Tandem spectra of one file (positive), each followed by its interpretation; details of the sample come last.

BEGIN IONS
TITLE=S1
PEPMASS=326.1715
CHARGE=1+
118.0864 67 C5H12NO2+
153.1388 21 C9H17N2+ (loss of C6H7NO5)
164.0706 21 C9H10NO2+ (loss of C6H14N2O3)
181.0973 100 C9H13N2O2+ (loss of C6H11NO3)
181.1337 21 C10H17N2O+ (loss of C5H7NO4)
209.0923 90 C10H13N2O3+ (loss of C5H11NO2)
209.1287 25 C11H17N2O2+ (loss of C4H7NO3)
213.1236 17 C10H17N2O3+ (loss of C5H7NO2)
229.1550 56 C11H21N2O3+ (loss of C4H3NO2)
280.1183 12 C14H18NO5+ (loss of CH6N2)
END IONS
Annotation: C15H24N3O5+; most likely C15H23N3O5 as [M+H]+. No structure assigned. Observed at 1.7 min.

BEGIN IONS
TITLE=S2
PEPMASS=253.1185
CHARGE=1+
163.1231 14 C10H15N2+ (loss of C2H2O4)
166.0864 4 C9H12NO2+ (loss of C3H5NO2)
191.1180 23 C11H15N2O+ (loss of CH2O3)
192.1020 4 C11H14NO2+ (loss of CH3NO2)
206.1177 11
217.0975 5 C12H13N2O2+ (loss of 2 H2O)
234.0399 8
235.0434 5
235.1079 63 C12H15N2O3+ (loss of H2O)
253.1184 100 C12H17N2O4+ precursor
END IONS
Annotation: The ion is C12H17N2O4+. Observed at 1.4 min.

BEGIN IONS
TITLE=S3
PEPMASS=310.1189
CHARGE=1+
120.0810 5
136.0759 2 C8H10NO+ (loss of C9H6N2O2)
166.0866 4 C9H12NO2+ (loss of C8H4N2O)
181.0762 16 C12H9N2+ (loss of C5H7NO3)
182.0804 1
218.0815 2 C12H12NO3+ (loss of C5H4N2)
264.1127 1 C16H14N3O+ (loss of CH2O2)
267.0764 1 C15H11N2O3+ (loss of C2H5N)
283.0718 1
310.1192 100 C17H16N3O3+ precursor
END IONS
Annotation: Best ion formula, uncertain: C17H16N3O3+. Observed at 2.4 min.

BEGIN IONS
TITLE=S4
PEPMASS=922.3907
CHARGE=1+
115.0868 41 C5H11N2O+
133.0973 70 C5H13N2O2+
244.1294 42 C10H18N3O4+
262.1401 57 C10H20N3O5+
373.1715 30
391.1828 100
405.1981 40
534.2408 89
590.2676 58
719.3102 100 C29H47N6O15+
END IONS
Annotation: C37H60N7O20+; most likely C37H59N7O20 as [M+H]+. No structure assigned. Observed at 1.1 min.

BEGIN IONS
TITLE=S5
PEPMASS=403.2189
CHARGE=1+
129.1024 17 C6H13N2O+
134.0966 15 C9H12N+
171.0767 21 C7H11N2O3+
187.1080 23 C8H15N2O3+
189.0872 19 C7H13N2O4+
189.1236 18 C8H17N2O3+
215.1030 37 C9H15N2O4+ (loss of C8H16N2O3)
302.1715 100 C13H24N3O5+ (loss of C4H7NO2)
334.0571 14
403.2186 42 C17H31N4O7+ precursor
END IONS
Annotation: C17H31N4O7+; most likely C17H30N4O7 as [M+H]+. No structure assigned. Observed at 1.6 min.

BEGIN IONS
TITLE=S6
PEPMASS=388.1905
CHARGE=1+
165.1025 14 C9H13N2O+
178.0864 10 C10H12NO2+
193.0974 23 C10H13N2O2+ (loss of C7H17NO3S)
227.1393 15 C11H19N2O3+ (loss of C6H11NO2S)
245.1321 15 C11H21N2O2S+ (loss of C6H9NO3)
257.0957 28 C11H17N2O3S+ (loss of C6H13NO2)
291.1376 36 C12H23N2O4S+ (loss of C5H7NO)
324.1922 100 C16H26N3O4+ (loss of CH4OS)
342.1850 16 C16H28N3O3S+ (loss of CH2O2)
388.1904 60 C17H30N3O5S+ precursor
END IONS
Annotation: C17H30N3O5S+; most likely C17H29N3O5S as [M+H]+. No structure assigned. Observed at 2.0 min.

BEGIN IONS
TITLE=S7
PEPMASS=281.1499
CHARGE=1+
121.0761 11 C7H9N2+ (loss of C7H12O4)
122.0839 3 C7H10N2+•
142.0864 3 C7H12NO2+ (loss of C7H9NO2)
152.0708 2 C8H10NO2+ (loss of C6H11NO2)
174.1279 2 C12H16N+ (loss of C2H5NO4)
191.1544 12 C12H19N2+ (loss of C2H2O4)
193.1701 15 C12H21N2+ (loss of C2O4)
235.1444 26 C13H19N2O2+ (loss of CH2O2)
237.1600 11 C13H21N2O2+ (loss of CO2)
281.1498 100 C14H21N2O4+ precursor
END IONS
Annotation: C14H21N2O4+; most likely C14H20N2O4 as [M+H]+. No structure assigned. Observed at 2.2 min.

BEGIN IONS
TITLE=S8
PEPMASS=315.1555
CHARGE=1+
101.0234 2
116.0707 5 C5H10NO2+ (loss of C9H13NO4)
170.0814 100 C8H12NO3+ (loss of C6H11NO3)
171.0847 5
173.1286 4
198.0763 89 C9H12NO4+ (loss of C5H11NO2)
199.0797 5
201.1236 4
297.1448 17 C14H21N2O5+ (loss of H2O)
298.1190 3
END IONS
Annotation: C14H23N2O6+; most likely C14H22N2O6 as [M+H]+. No structure assigned. Observed at 2.1 min.
Chance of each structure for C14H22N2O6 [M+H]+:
CC(C)C(NC(=O)C1CCCN1C(=O)CCC(=O)O)C(=O)O (in silico) 0.21
something else 0.79

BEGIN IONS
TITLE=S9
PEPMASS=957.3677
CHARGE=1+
126.0551 12 C6H8NO2+
138.0551 43 C7H8NO2+
144.0658 5 C6H10NO3+
168.0658 27 C8H10NO3+
186.0763 38 C8H12NO4+
204.0870 100 C8H14NO5+
205.0904 5
222.0976 9 C8H16NO6+
276.1082 15 C11H18NO7+
479.1877 3
END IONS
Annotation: The ion is C38H61N4O24+. Observed at 1.0 min.
Chance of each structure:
CC(=O)NC1C(OC2C(CO)OC(OC3C(CO)OC(OC4C5COC(O5)C(NC(C)=O)C4OC(C)C(=O)O)C(NC(C)=O)C3O)C(NC(C)=O)C2OC(C)C(=O)O)OC(CO)C(O)C1O as [M+H]+ 0.27
opyranose, CC(=O)NC1C(OC2C(CO)OC(OC3C(CO)OC(OC4C(CO)OC(O)C(NC(C)=O)C4OC(C)C(=O)O)C(NC(C)=O)C3O)C(NC(C)=O)C2OC(C)C(=O)O)OC(CO)C(O)C1O as [M+H-H2O]+ 0.11
CC(=O)NC1C(O)OC(CO)C(OC2OC(CO)C(OC3OC(CO)C(OC4OC(CO)C(O)C(OC(C)C(=O)O)C4NC(C)=O)C(O)C3NC(C)=O)C(OC(C)C(=O)O)C2NC(C)=O)C1O as [M+H-H2O]+ 0.08
something else 0.54

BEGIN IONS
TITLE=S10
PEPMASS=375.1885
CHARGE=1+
129.0660 31 C5H9N2O2+
132.1021 44 C6H14NO2+
133.0610 62 C4H9N2O3+
201.1236 31 C9H17N2O3+ (loss of C6H10N2O4)
226.0826 51 C9H12N3O4+ (loss of C6H15NO3)
244.0932 80 C9H14N3O5+ (loss of C6H13NO2)
247.1291 28 C10H19N2O5+ (loss of C5H8N2O2)
294.1452 47 C14H20N3O4+ (loss of CH7NO3)
312.1553 32 C14H22N3O5+ (loss of CH5NO2)
357.1777 100 C15H25N4O6+ (loss of H2O)
END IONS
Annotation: C15H27N4O7+; most likely C15H26N4O7 as [M+H]+. No structure assigned. Observed at 0.9 min.

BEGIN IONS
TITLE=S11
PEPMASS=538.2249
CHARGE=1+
129.1023 38 C6H13N2O+
132.1021 100 C6H14NO2+
247.1292 64 C10H19N2O5+
251.0667 57 C11H11N2O5+
294.1452 42 C14H20N3O4+
312.1554 68 C14H22N3O5+
336.1557 93 C18H24O6+•
358.1610 47 C15H24N3O7+ (loss of C6H12O6)
364.1508 38 C19H24O7+•
454.1808 39 C20H28N3O9+ (loss of CH8O4)
END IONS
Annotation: C21H36N3O13+; most likely C21H35N3O13 as [M+H]+. No structure assigned. Observed at 1.7 min.

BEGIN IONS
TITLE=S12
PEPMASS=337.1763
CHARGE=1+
128.1071 100 C7H14NO+
129.1103 4
165.0547 2
182.0814 5 C9H12NO3+ (loss of C8H13NO2)
224.0920 18 C11H14NO4+ (loss of C6H11NO)
237.1213 33
238.0689 9
238.1250 3
291.1707 5 C16H23N2O3+ (loss of CH2O2)
337.1764 8 C17H25N2O5+ precursor
END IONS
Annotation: C17H25N2O5+; most likely C17H24N2O5 as [M+H]+. No structure assigned. Observed at 2.1 min.

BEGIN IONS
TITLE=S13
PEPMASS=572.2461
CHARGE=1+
128.1071 47 C7H14NO+
129.1024 14 C6H13N2O+
136.0759 20 C8H10NO+
182.0814 25 C9H12NO3+
251.1028 16 C12H15N2O4+
253.1185 19 C12H17N2O4+
271.1291 22 C12H19N2O5+
297.1085 100 C13H17N2O6+
410.1925 18 C19H28N3O7+ (loss of C6H10O5)
452.2030 24 C21H30N3O8+ (loss of C4H8O4)
END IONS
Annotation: C25H38N3O12+; most likely C25H37N3O12 as [M+H]+. No structure assigned. Observed at 2.3 min.

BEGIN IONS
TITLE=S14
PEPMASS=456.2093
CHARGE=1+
155.0816 7 C7H11N2O2+
185.0922 9 C8H13N2O3+
197.0921 21 C9H13N2O3+
203.1028 100 C8H15N2O4+
211.1078 6 C10H15N2O3+
229.1190 7 C10H17N2O4+
242.1137 8 C10H16N3O4+
254.1141 9 C11H16N3O4+
260.1246 8 C10H18N3O5+ (loss of C9H12N2O3)
438.1988 11 C19H28N5O7+ (loss of H2O)
END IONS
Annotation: C19H30N5O8+; most likely C19H29N5O8 as [M+H]+. No structure assigned. Observed at 1.0 min.

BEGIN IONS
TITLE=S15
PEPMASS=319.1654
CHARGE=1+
120.0809 4
126.0915 100 C7H12NO+ (loss of C10H11NO3)
127.0948 4
173.1286 6 C8H17N2O2+ (loss of C9H6O2)
176.1071 4
222.1128 11 C12H16NO3+ (loss of C5H7NO)
273.1601 9 C16H21N2O2+ (loss of CH2O2)
301.1549 11 C17H21N2O3+ (loss of H2O)
302.1598 5
319.1658 34 C17H23N2O4+ precursor
END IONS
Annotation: C17H23N2O4+; most likely C17H22N2O4 as [M+H]+. No structure assigned. Observed at 2.6 min.

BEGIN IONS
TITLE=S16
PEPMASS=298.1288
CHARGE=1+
132.0809 27 C9H10N+ (loss of C5H10O6)
153.1388 28
178.0865 34 C10H12NO2+ (loss of C4H8O4)
181.1338 26
201.1236 67
209.1287 30
234.1128 97 C13H16NO3+ (loss of CH2O2 + H2O)
252.1234 61 C13H18NO4+ (loss of CH2O2)
262.1078 100 C14H16NO4+ (loss of 2 H2O)
280.1183 94 C14H18NO5+ (loss of H2O)
END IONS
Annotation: C14H20NO6+; most likely C14H19NO6 as [M+H]+. No structure assigned. Observed at 0.6 min.

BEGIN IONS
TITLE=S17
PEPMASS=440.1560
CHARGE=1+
136.0759 100 C8H10NO+
139.0391 23 C7H7O3+
165.0548 15 C9H9O3+
182.0814 24 C9H12NO3+
256.0971 29 C15H14NO3+ (loss of C5H12O7)
258.1128 71 C15H16NO3+ (loss of C5H10O7)
284.0919 37
302.1026 62 C16H16NO5+ (loss of C4H10O5)
316.1031 15 C13H18NO8+ (loss of C7H8O2)
376.1395 25 C19H22NO7+ (loss of CH2O2 + H2O)
END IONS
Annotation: C20H26NO10+; most likely C20H25NO10 as [M+H]+. No structure assigned. Observed at 2.3 min.

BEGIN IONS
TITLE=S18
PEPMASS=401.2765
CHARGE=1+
114.0916 5 C6H12NO+
129.1024 100 C6H13N2O+
147.1129 9 C6H15N2O2+
243.1709 10 C12H23N2O3+ (loss of C7H14N2O2)
245.1134 5 C10H17N2O5+ (loss of C9H20N2)
260.1973 48 C12H26N3O3+ (loss of C7H11NO2)
270.1813 4
288.1908 5
383.2662 4 C19H35N4O4+ (loss of H2O)
401.2755 12 C19H37N4O5+ precursor
END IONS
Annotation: C19H37N4O5+; most likely C19H36N4O5 as [M+H]+. No structure assigned. Observed at 2.4 min.

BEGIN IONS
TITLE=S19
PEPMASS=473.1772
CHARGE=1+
112.0758 9 C6H10NO+
136.0759 37 C8H10NO+
148.0606 12 C5H10NO4+
160.0758 7 C10H10NO+
178.0865 100 C10H12NO2+
276.0872 9 C14H14NO5+ (loss of C6H15NO6)
311.1241 30 C14H19N2O6+ (loss of C6H10O5)
352.1871 7
353.1348 61 C16H21N2O7+ (loss of C4H8O4)
389.1349 27 C19H21N2O7+ (loss of CH8O4)
END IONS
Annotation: C20H29N2O11+; most likely C20H28N2O11 as [M+H]+. No structure assigned. Observed at 0.7 min.

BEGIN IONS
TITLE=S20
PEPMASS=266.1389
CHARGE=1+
107.0492 10 C7H7O+ (loss of C7H13NO3)
133.0523 2
163.1119 6 C11H15O+ (loss of C3H5NO3)
192.0657 5 C10H10NO3+ (loss of C4H10O)
202.1228 5 C13H16NO+ (loss of CH2O2 + H2O)
220.1335 100 C13H18NO2+ (loss of CH2O2)
221.1369 8
248.1284 5 C14H18NO3+ (loss of H2O)
266.1390 14 C14H20NO4+ precursor
END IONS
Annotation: The ion is C14H20NO4+. Class: Organooxygen compounds. Observed at 2.0 min.

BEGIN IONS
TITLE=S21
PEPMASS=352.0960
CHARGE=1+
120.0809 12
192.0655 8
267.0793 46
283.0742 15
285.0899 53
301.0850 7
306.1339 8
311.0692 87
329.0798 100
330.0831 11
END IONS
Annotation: Unknown. Observed at 2.5 min.

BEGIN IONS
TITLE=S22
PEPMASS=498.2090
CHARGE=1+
110.0714 7 C5H8N3+
162.0916 24 C10H12NO+
189.0872 100 C7H13N2O4+
264.1234 6 C14H18NO4+
275.1393 9 C15H19N2O3+
303.1340 11 C16H19N2O4+ (loss of C6H13NO6)
336.1558 14 C16H22N3O5+ (loss of C6H10O5)
378.1666 44 C18H24N3O6+ (loss of C4H8O4)
379.1706 7
414.1664 11 C21H24N3O6+ (loss of CH8O4)
END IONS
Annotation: C22H32N3O10+; most likely C22H31N3O10 as [M+H]+. No structure assigned. Observed at 1.4 min.

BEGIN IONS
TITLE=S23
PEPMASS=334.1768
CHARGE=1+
120.0809 12
157.0763 29 C10H9N2+ (loss of C7H15NO4)
159.0919 19 C10H11N2+ (loss of C7H13NO4)
175.0869 42 C10H11N2O+ (loss of C7H13NO3)
217.1339 44 C13H17N2O+ (loss of C4H7NO3)
237.1237 15 C12H17N2O3+ (loss of C5H7NO)
245.1288 13 C14H17N2O2+ (loss of C3H7NO2)
288.1707 13 C16H22N3O2+ (loss of CH2O2)
316.1660 100 C17H22N3O3+ (loss of H2O)
317.1694 13
END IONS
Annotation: C17H24N3O4+; most likely C17H23N3O4 as [M+H]+. No structure assigned. Class: Carboxylic acids and derivatives. Observed at 2.0 min.
Chance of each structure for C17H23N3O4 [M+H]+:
CC(C)CC(NC(=O)C(N)CC1C(=O)Nc2ccccc21)C(=O)O 0.09
CCC(C)C(NC(=O)C1CC2(O)c3ccccc3NC2N1)C(=O)O (in silico) 0.06
CC(C)CC(NC(=O)C1CC2(O)c3ccccc3NC2N1)C(=O)O (in silico) 0.03
something else 0.82

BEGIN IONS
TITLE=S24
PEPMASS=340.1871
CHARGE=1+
132.1020 82 C6H14NO2+
167.1545 12 C10H19N2+ (loss of C6H7NO5)
181.0973 100 C9H13N2O2+ (loss of C7H13NO3)
182.1008 5
195.1493 8 C11H19N2O+ (loss of C5H7NO4)
209.0923 89 C10H13N2O3+ (loss of C6H13NO2)
210.0958 6
223.1444 9 C12H19N2O2+ (loss of C4H7NO3)
229.1550 11 C11H21N2O3+ (loss of C5H5NO2)
322.1762 4
END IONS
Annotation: C16H26N3O5+; most likely C16H25N3O5 as [M+H]+. No structure assigned. Observed at 2.3 min.
Chance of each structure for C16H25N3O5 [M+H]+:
CCC(C)C(NC(=O)C1CCCN1C(=O)C1CCC(=O)N1)C(=O)O (in silico) 0.07
CC(C)CC(NC(=O)C1CCCN1C(=O)C1CCC(=O)N1)C(=O)O (in silico) 0.04
something else 0.89

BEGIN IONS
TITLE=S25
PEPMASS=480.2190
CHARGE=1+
126.0551 19 C6H8NO2+
128.1071 62 C7H14NO+
138.0551 56 C7H8NO2+
186.0764 18 C8H12NO4+
204.0869 20 C8H14NO5+
205.0822 100 C7H13N2O5+
253.1186 38 C12H17N2O4+
318.1664 35 C13H24N3O6+ (loss of C6H10O5)
360.1771 45 C15H26N3O7+ (loss of C4H8O4)
396.1773 34 C18H26N3O7+ (loss of CH8O4)
END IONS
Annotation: C19H34N3O11+; most likely C19H33N3O11 as [M+H]+. No structure assigned. Observed at 0.9 min.

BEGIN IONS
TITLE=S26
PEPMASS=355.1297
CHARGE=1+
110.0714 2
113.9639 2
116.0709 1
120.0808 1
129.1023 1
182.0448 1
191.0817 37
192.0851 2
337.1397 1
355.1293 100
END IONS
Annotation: No confident match or formula. Observed at 1.7 min.

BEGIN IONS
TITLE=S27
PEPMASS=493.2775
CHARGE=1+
199.1190 4 C8H15N4O2+
231.1132 5 C13H15N2O2+
251.1758 4 C14H23N2O2+
259.1081 6 C14H15N2O3+
330.1453 7 C17H20N3O4+ (loss of C6H17N3O2)
358.1401 4
380.1934 12 C17H26N5O5+ (loss of C6H11NO)
458.2403 9 C23H32N5O5+ (loss of H2O + NH3)
475.2667 4 C23H35N6O5+ (loss of H2O)
493.2775 100 C23H37N6O6+ precursor
END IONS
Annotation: C23H37N6O6+; most likely C23H36N6O6 as [M+H]+. No structure assigned. Observed at 2.3 min.

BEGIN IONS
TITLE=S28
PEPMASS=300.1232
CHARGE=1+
132.0808 4 C9H10N+ (loss of C8H8O4)
134.0601 3 C8H8NO+ (loss of C9H10O3)
197.0962 28 C14H13O+ (loss of C3H5NO3)
236.1072 12 C16H14NO+ (loss of CH2O2 + H2O)
254.1178 100 C16H16NO2+ (loss of CH2O2)
255.1212 8
264.0656 5
282.0764 26
282.1120 8 C17H16NO3+ (loss of H2O)
300.1229 13 C17H18NO4+ precursor
END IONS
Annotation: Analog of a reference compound (O=C(O)C(Cc1ccc(O)cc1)NC(C(=O)O)c1ccccc1); mass difference -15.9949, -O. (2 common, 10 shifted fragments) So [M+H]+ of C17H17NO4. The formula is firmer than the structure. Observed at 2.5 min.

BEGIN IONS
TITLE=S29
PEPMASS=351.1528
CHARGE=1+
120.0809 4
138.0527 9 C5H9NNaO2+
154.0841 5 C6H13NNaO2+ (loss of C9H11NO4)
237.1213 20 C10H18N2NaO3+ (loss of C5H6O3)
238.0689 33 C9H13NNaO5+ (loss of C6H11NO)
239.0727 2
251.1369 100 C11H20N2NaO3+ (loss of C4H4O3)
252.1405 5
351.1533 77 C15H24N2NaO6+ precursor
END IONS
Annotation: C15H24N2NaO6+; most likely C15H24N2O6 as [M+Na]+. No structure assigned. Observed at 2.7 min.
Chance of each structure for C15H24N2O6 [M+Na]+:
CC(C)CC(NC(=O)C1CCCN1C(=O)CCC(=O)O)C(=O)O (in silico) 0.07
CCC(C)C(NC(=O)C1CCCN1C(=O)CCC(=O)O)C(=O)O (in silico) 0.06
something else 0.87

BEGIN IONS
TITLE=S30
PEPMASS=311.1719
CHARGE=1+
110.0714 32 C5H8N3+
130.0864 2
152.0820 84 C7H10N3O+ (loss of C7H13NO3)
153.0852 3
180.0769 100 C8H10N3O2+ (loss of C6H13NO2)
181.0804 5
182.0450 3
198.0875 7 C8H12N3O3+ (loss of C6H11NO)
293.1614 3
311.1728 9 C14H23N4O4+ precursor
END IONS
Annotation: C14H23N4O4+; most likely C14H22N4O4 as [M+H]+. No structure assigned. Class: Carboxylic acids and derivatives. Observed at 1.5 min.
Chance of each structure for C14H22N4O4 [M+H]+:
CC(=O)NC(Cc1cnc[nH]1)C(=O)NC(CC(C)C)C(=O)O (in silico) 0.06
CCC(C)C(NC(=O)C(Cc1cnc[nH]1)NC(C)=O)C(=O)O (in silico) 0.05
something else 0.89

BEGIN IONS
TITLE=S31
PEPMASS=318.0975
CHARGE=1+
144.0446 10 C9H6NO+ (loss of C7H10O5)
238.0865 100 C15H12NO2+ (loss of CH4O4)
239.0899 9
255.1130 11
264.0659 33 C16H10NO3+ (loss of 3 H2O)
265.0499 7 C16H9O4+ (loss of 2 H2O + NH3)
272.0921 12 C15H14NO4+ (loss of CH2O2)
282.0764 80 C16H12NO4+ (loss of 2 H2O)
283.0798 8
300.0870 51 C16H14NO5+ (loss of H2O)
END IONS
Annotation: C16H16NO6+; most likely C16H15NO6 as [M+H]+. No structure assigned. Observed at 2.7 min.

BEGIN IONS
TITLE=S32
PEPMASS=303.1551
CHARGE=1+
128.1072 100 C7H14NO+ (loss of C6H9NO5)
129.1024 44 C6H13N2O+ (loss of C7H10O5)
132.1021 26 C6H14NO2+ (loss of C7H9NO4)
140.1071 11 C8H14NO+ (loss of C5H9NO5)
145.0611 12 C5H9N2O3+ (loss of C8H14O3)
156.1023 14 C8H14NO2+ (loss of C5H9NO4)
173.0559 16 C6H9N2O4+ (loss of C7H14O2)
185.1288 13 C9H17N2O2+ (loss of C4H6O4)
240.1346 22
245.1288 37
END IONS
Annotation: C13H23N2O6+; most likely C13H22N2O6 as [M+H]+. No structure assigned. Observed at 1.1 min.

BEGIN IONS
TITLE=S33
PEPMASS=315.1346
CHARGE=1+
121.0761 11 C7H9N2+ (loss of C10H10O4)
130.0652 7 C9H8N+ (loss of C8H11NO4)
131.0492 11 C9H7O+ (loss of C8H12N2O3)
149.0599 6 C9H9O2+ (loss of C8H10N2O2)
225.1389 15 C15H17N2+ (loss of C2H2O4)
227.1545 21 C15H19N2+ (loss of C2O4)
269.1287 44 C16H17N2O2+ (loss of CH2O2)
270.1325 5
271.1443 18 C16H19N2O2+ (loss of CO2)
315.1342 100 C17H19N2O4+ precursor
END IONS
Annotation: C17H19N2O4+; most likely C17H18N2O4 as [M+H]+. No structure assigned. Observed at 2.5 min.

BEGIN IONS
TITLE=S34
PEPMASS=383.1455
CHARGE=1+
130.0653 21 C9H8N+
175.0868 59 C10H11N2O+
203.0817 100 C11H11N2O2+ (loss of C6H12O6)
217.0975 18 C12H13N2O2+ (loss of C5H10O6)
221.0924 56 C11H13N2O3+ (loss of C6H10O5)
245.0924 23 C13H13N2O3+ (loss of C4H10O5)
252.0730 88
299.1031 28 C16H15N2O4+ (loss of CH8O4)
347.1243 25 C17H19N2O6+ (loss of 2 H2O)
365.1349 17 C17H21N2O7+ (loss of H2O)
END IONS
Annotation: C17H23N2O8+; most likely C17H22N2O8 as [M+H]+. No structure assigned. Observed at 0.6 min.

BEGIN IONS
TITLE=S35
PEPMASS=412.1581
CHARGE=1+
120.0808 2
228.1209 27 C9H19NNaO4+ (loss of C8H8O5)
229.1246 2
229.1549 3
235.1079 5
258.0220 2 C7H9NNaO8+ (loss of C10H18O)
299.0740 11 C11H16NaO8+ (loss of C6H11NO)
339.1731 2
368.1683 4 C16H27NNaO7+ (loss of CO2)
412.1582 100 C17H27NNaO9+ precursor
END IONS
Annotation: C17H27NNaO9+; most likely C17H27NO9 as [M+Na]+. No structure assigned. Another ion of the same compound would help confirm this. Observed at 2.6 min.

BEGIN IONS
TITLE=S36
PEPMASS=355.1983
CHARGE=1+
127.0867 34 C6H11N2O+
168.1134 52 C8H14N3O+ (loss of C8H13NO4)
196.1083 34 C9H14N3O2+ (loss of C7H13NO3)
212.1395 33 C10H18N3O2+ (loss of C6H9NO3)
224.1033 100 C10H14N3O3+ (loss of C6H13NO2)
225.0873 31 C10H13N2O4+ (loss of C6H14N2O)
258.1452 62 C11H20N3O4+ (loss of C5H7NO)
292.1660 74 C15H22N3O3+ (loss of CH5NO2)
338.1714 45 C16H24N3O5+ (loss of NH3)
355.1983 46 C16H27N4O5+ precursor
END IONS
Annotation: C16H27N4O5+; most likely C16H26N4O5 as [M+H]+. No structure assigned. Observed at 1.9 min.

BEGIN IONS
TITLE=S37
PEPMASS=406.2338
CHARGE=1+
100.1122 7 C6H14N+
136.0759 4
141.1024 25 C7H13N2O+
169.1702 46 C10H21N2+
182.0815 6 C9H12NO3+
197.1651 100 C11H21N2O+
198.1685 7
225.1601 24 C12H21N2O2+ (loss of C9H11NO3)
293.1501 6 C15H21N2O4+ (loss of C6H11NO)
328.1762 5
END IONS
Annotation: C21H32N3O5+; most likely C21H31N3O5 as [M+H]+. No structure assigned. Observed at 2.8 min.

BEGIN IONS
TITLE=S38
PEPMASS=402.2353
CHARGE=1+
132.1021 25 C6H14NO2+
157.0974 9 C7H13N2O2+
182.0928 5 C8H12N3O2+
229.1551 14 C11H21N2O3+ (loss of C6H11N3O3)
271.1289 7 C12H19N2O5+ (loss of C5H13N3O)
271.1409 7 C11H19N4O4+ (loss of C6H13NO2)
289.1510 83 C11H21N4O5+ (loss of C6H11NO)
290.1550 6
314.1715 7 C14H24N3O5+ (loss of C3H8N2O)
402.2353 100 C17H32N5O6+ precursor
END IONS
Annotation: C17H32N5O6+; most likely C17H31N5O6 as [M+H]+. No structure assigned. Observed at 1.9 min.

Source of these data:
Species: Bacillus sp. OV752
Instrument: Q Exactive
Strain: Bacillus sp. OV752
Extract: methanol-water (1:1)
Method: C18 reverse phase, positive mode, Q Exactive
Medium: R2A
Material: culture supernatant
Dataset: Populus trees 153 microbial isolates
